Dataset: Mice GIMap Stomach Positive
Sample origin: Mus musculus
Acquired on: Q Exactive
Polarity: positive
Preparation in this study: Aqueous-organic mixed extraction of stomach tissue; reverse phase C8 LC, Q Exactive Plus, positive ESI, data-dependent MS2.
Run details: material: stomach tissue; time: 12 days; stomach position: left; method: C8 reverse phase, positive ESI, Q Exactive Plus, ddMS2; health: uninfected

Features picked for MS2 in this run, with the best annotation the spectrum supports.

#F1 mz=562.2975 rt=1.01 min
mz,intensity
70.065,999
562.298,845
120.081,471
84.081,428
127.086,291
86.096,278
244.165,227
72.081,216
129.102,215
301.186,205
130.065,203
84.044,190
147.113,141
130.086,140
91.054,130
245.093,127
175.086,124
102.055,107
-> Ion C26H40N7O7+, likely [M+H]+ of C26H39N7O7; structure open. Likely class: Polypeptides.
Ranked candidates for C26H39N7O7 [M+H]+: 23% NCCCCC(NC(=O)C1CCCN1C(=O)CNC(=O)C(Cc1ccccc1)NC(=O)C(N)CC(N)=O)C(=O)O (in silico); 77% not listed

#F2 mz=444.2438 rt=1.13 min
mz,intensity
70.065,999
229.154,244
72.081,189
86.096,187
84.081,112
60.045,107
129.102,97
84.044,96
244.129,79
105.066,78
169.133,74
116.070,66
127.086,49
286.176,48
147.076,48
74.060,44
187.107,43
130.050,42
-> Ion C19H34N5O7+, likely [M+H]+ of C19H33N5O7; structure open.

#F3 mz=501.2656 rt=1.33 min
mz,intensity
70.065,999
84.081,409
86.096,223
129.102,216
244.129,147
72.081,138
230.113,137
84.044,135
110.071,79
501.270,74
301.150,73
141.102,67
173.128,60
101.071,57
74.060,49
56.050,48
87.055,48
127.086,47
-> The ion is C21H37N6O8+. This ion alone may not settle the call.

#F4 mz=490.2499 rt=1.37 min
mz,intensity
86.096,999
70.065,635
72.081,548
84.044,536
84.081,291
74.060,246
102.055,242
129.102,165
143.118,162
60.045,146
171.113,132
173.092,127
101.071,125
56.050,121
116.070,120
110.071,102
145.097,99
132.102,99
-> Ion C20H36N5O9+, likely [M+H]+ of C20H35N5O9; structure open.

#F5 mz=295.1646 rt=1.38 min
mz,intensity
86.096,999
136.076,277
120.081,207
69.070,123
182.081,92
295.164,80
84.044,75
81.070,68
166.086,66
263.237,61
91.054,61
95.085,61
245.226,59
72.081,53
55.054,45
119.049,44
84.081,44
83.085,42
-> [M+H]+ of C15H22N2O4: H-Leu-Tyr-OH, CC(C)CC(N)C(=O)NC(Cc1ccc(O)cc1)C(=O)O, or an isomer much like it. Likely class: Carboxylic acids and derivatives.
Ranked candidates for C15H22N2O4 [M+H]+: 44% H-Leu-Tyr-OH, CC(C)CC(N)C(=O)NC(Cc1ccc(O)cc1)C(=O)O; 7% Ile-Tyr, CCC(C)C(N)C(=O)NC(Cc1ccc(O)cc1)C(=O)O; 49% not listed

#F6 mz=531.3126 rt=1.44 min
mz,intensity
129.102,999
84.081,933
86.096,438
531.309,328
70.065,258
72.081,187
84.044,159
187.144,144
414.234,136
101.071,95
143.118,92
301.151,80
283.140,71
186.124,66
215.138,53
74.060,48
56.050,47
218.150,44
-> Ion C23H43N6O8+, likely [M+H]+ of C23H42N6O8; structure open.

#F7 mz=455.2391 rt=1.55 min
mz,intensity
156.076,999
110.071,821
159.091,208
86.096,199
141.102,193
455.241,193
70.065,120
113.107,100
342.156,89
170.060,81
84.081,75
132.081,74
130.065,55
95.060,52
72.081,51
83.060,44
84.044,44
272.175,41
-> Ion C23H31N6O4+, likely [M+H]+ of C23H30N6O4; structure open. Likely class: Polypeptides.
Ranked candidates for C23H30N6O4 [M+H]+: 49% CCC(C)C(N)C(=O)NC(Cc1c[nH]c2ccccc12)C(=O)NC(Cc1cnc[nH]1)C(=O)O; 10% CC(C)CC(N)C(=O)NC(Cc1c[nH]c2ccccc12)C(=O)NC(Cc1cnc[nH]1)C(=O)O; 41% not listed

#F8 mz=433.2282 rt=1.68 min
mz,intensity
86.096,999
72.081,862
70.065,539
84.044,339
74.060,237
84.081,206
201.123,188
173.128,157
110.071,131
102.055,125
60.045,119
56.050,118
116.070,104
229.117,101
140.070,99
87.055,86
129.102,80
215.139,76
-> Ion C18H33N4O8+, likely [M+H]+ of C18H32N4O8; structure open.

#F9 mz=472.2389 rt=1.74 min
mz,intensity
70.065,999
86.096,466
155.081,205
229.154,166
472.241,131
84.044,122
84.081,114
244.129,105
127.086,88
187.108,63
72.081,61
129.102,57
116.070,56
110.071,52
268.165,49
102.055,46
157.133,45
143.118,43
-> Ion C20H34N5O8+, likely [M+H]+ of C20H33N5O8; structure open. Likely class: Polypeptides.

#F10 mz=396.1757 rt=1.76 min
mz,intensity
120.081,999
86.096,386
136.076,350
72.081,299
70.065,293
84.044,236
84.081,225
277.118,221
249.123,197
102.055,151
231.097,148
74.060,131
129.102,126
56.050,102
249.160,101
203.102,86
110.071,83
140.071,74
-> Ion C18H26N3O7+, likely [M+H]+ of C18H25N3O7; structure open.

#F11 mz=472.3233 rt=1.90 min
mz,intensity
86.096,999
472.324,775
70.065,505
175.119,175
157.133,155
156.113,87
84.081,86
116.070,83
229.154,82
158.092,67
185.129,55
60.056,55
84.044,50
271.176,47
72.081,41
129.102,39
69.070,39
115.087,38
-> Ion C21H42N7O5+, likely [M+H]+ of C21H41N7O5; structure open. Likely class: Polypeptides.

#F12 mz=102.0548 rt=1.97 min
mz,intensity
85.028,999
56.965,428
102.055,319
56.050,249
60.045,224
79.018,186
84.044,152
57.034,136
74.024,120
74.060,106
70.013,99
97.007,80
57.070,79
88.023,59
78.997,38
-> The ion is C4H8NO2+. May be an in-source fragment.

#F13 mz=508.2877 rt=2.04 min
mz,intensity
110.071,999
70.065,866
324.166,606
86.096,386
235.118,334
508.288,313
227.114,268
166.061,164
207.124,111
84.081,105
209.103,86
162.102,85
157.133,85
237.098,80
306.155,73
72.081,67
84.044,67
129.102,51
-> Ion C23H38N7O6+, likely [M+H]+ of C23H37N7O6; structure open. Likely class: Polypeptides.
Ranked candidates for C23H37N7O6 [M+H]+: 28% CC(C)CC(NC(=O)C(C)N)C(=O)N1CCCC1C(=O)NC(Cc1c[nH]cn1)C(=O)NC(C)C(=O)O; 8% CCC(C)C(NC(=O)C(C)N)C(=O)N1CCCC1C(=O)NC(Cc1cnc[nH]1)C(=O)NC(C)C(=O)O (in silico); 64% not listed

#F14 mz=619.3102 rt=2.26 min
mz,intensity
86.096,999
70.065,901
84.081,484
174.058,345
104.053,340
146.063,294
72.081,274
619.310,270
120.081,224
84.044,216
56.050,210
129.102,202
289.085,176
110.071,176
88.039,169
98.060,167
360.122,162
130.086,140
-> Ion C26H47N6O9S+, likely [M+H]+ of C26H46N6O9S; structure open. Likely class: Polypeptides.
Ranked candidates for C26H46N6O9S [M+H]+: 15% CCC(C)C(NC(=O)C(C)NC(=O)C(CC(=O)O)NC(=O)C(CCSC)NC(C)=O)C(=O)NC(CCCCN)C(=O)O (in silico); 85% not listed

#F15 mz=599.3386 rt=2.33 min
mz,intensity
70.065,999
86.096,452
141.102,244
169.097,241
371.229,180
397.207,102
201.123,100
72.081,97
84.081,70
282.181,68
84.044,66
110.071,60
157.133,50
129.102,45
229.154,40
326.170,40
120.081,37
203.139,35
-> Ion C27H47N6O9+, likely [M+H]+ of C27H46N6O9; structure open. Likely class: Polypeptides.

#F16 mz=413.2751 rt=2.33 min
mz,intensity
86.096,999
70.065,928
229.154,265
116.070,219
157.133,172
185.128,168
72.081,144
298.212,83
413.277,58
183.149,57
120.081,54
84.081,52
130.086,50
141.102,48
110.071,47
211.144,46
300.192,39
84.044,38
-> Ion C20H37N4O5+, likely [M+H]+ of C20H36N4O5; structure open. Likely class: Polypeptides.

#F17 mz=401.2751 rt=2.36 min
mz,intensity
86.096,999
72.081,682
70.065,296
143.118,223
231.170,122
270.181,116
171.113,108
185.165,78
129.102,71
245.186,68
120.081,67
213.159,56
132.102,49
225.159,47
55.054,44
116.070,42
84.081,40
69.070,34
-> Ion C19H37N4O5+, likely [M+H]+ of C19H36N4O5; structure open. Likely class: Polypeptides.

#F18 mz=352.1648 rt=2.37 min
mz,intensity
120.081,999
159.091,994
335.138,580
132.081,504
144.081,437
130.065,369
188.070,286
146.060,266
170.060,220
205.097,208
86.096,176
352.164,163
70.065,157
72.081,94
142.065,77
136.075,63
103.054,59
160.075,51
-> Formula C20H21N3O3, ion [M+H]+. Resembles Trp-Phe (NC(Cc1c[nH]c2ccccc12)C(=O)NC(Cc1ccccc1)C(=O)O) but not peak for peak; possibly an isomer. Class: Organic acids and derivatives / Carboxylic acids and derivatives.

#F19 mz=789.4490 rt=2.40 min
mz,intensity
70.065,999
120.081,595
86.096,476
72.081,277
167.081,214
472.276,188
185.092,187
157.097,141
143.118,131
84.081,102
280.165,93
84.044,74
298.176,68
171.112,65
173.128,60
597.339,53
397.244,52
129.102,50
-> Ion C38H61N8O10+, likely [M+H]+ of C38H60N8O10; structure open. Likely class: Polypeptides.

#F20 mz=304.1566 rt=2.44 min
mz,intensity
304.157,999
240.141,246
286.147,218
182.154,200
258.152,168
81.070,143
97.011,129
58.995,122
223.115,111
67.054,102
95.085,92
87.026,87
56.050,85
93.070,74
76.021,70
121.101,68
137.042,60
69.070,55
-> Ion C14H26NO4S+, likely [M+H]+ of C14H25NO4S; structure open. Likely class: Carboxylic acids and derivatives.
Ranked candidates for C14H25NO4S [M+H]+: 15% O=C(O)CCCCCCCCCC1NC(C(=O)O)CS1 (in silico); 85% not listed

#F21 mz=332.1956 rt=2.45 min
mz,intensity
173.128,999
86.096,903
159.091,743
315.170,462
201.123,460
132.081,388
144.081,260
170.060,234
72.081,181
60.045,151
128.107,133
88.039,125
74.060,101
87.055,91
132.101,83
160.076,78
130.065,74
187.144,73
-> Tentative composition C18H26N3O3+. Likely class: Carboxylic acids and derivatives.
Ranked candidates for C18H25N3O3 [M+H]+: 9% COC(=O)C(CC(C)C)NC(=O)C(N)Cc1c[nH]c2ccccc12; 4% CCC(C)C(NC(=O)C(N)Cc1c[nH]c2ccccc12)C(=O)OC (in silico); 87% not listed

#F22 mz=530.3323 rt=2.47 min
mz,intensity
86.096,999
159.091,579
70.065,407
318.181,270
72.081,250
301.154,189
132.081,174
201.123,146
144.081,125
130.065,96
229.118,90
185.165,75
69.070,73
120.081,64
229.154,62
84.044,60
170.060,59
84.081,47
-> Ion C28H44N5O5+, likely [M+H]+ of C28H43N5O5; structure open. Likely class: Polypeptides.

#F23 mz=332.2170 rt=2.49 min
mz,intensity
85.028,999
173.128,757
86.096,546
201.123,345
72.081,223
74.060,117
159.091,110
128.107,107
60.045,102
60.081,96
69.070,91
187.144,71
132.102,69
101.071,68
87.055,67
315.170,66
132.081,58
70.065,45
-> Ion C15H30N3O5+, likely [M+H]+ of C15H29N3O5; structure open.
Ranked candidates for C15H29N3O5 [M+H]+: 8% Thr-Val-Ile, CCC(C)C(NC(=O)C(NC(=O)C(N)C(C)O)C(C)C)C(=O)O; 7% Ser-Ile-Ile, CCC(C)C(NC(=O)C(NC(=O)C(N)CO)C(C)CC)C(=O)O; 3% Thr-Val-Leu, CC(C)CC(NC(=O)C(NC(=O)C(N)C(C)O)C(C)C)C(=O)O; 82% not listed

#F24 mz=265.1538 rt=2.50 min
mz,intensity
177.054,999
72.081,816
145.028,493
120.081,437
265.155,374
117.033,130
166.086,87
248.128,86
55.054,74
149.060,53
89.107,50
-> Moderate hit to Feruloylputrescine, c1c(C=CC(=O)NCCCCN)ccc(O)c1OC; C14H20N2O3 as [M+H]+. The formula is firmer than the structure. (Cinnamic acids and derivatives)

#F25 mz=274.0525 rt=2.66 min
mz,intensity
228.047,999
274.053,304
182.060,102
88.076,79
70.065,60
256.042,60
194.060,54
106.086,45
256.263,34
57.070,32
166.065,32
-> The ion is C14H12NO3S+.

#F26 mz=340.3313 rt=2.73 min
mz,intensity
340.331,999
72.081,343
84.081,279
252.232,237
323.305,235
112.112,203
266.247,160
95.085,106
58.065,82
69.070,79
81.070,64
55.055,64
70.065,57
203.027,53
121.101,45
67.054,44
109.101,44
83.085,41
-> Ion C20H42N3O+, likely [M+H]+ of C20H41N3O; structure open. Likely class: Carboximidic acids and derivatives.

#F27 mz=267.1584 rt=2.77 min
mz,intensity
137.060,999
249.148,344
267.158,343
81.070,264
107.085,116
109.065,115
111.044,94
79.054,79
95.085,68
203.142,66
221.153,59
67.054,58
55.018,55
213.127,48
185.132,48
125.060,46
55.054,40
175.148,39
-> The ion is C15H23O4+.

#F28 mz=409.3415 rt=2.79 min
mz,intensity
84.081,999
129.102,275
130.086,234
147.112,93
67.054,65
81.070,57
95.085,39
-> Ion C24H45N2O3+, likely [M+H]+ of C24H44N2O3; structure open. Likely class: Carboxylic acids and derivatives.

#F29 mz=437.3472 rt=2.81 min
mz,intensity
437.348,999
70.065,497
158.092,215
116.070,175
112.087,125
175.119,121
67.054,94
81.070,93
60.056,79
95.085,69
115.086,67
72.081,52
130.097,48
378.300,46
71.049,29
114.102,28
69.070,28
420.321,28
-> Ion C24H45N4O3+, likely [M+H]+ of C24H44N4O3; structure open. Likely class: Carboxylic acids and derivatives.
